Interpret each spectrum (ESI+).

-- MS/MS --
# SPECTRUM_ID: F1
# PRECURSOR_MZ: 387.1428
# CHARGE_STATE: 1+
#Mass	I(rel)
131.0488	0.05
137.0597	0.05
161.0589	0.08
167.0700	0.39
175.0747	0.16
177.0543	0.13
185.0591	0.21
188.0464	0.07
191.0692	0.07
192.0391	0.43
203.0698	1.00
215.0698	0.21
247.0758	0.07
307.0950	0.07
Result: Composition C21H23O7+; not identified further. Retention time: 9.3 min.
Possible structures for C21H24O8 [M+H-H2O]+ (probability): COc1cc(C=CC=O)ccc1OC(CO)C(O)c1cc(OC)c(O)c(OC)c1, p=29%; Nitidanin, COc1cc(C2Oc3cc(C=CCO)cc(OC)c3OC2CO)cc(OC)c1O, p=3%; not listed, p=68%

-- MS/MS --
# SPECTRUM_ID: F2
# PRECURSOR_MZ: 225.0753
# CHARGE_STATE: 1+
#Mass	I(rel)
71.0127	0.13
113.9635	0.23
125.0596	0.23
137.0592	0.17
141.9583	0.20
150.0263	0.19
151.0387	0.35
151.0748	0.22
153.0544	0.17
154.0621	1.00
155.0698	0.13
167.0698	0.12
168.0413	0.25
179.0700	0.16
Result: Likely formula C11H12O5 ([M+H]+, ion C11H13O5+). Retention time: 9.3 min.

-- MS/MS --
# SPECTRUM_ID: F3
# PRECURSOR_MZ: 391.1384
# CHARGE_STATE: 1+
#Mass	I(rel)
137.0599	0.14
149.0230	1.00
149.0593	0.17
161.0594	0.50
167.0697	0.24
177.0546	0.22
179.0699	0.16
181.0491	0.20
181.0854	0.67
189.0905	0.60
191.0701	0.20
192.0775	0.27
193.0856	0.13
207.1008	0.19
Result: Likely formula C20H22O8 ([M+H]+, ion C20H23O8+). Retention time: 9.3 min.

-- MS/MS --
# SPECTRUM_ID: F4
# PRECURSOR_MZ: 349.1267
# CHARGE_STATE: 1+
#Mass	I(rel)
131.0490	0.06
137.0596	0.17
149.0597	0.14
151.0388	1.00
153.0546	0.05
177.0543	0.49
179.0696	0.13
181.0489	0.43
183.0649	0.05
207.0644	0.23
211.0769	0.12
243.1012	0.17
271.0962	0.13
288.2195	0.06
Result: Likely formula C18H20O7 ([M+H]+, ion C18H21O7+). Retention time: 9.3 min.

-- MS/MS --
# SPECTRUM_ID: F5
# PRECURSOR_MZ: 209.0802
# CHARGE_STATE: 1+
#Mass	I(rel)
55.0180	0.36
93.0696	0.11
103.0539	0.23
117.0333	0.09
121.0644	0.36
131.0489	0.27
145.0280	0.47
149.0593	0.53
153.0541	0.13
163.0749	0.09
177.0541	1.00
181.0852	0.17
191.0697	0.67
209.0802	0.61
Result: Neutral formula C11H12O4 ([M+H]+); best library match Sinapaldehyde, SMILES COc1cc(C=CC=O)cc(OC)c1O. Retention time: 9.3 min.

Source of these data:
Listed for the study as a whole: Aspergillaceae sp., Meruliaceae sp.
Acquired on: Q Exactive Plus
Preparation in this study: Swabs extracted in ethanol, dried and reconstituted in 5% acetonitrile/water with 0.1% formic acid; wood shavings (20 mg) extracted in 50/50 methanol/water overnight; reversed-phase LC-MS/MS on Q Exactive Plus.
Material: unwetted wood shavings
Extract: 50/50 methanol/water
Dataset: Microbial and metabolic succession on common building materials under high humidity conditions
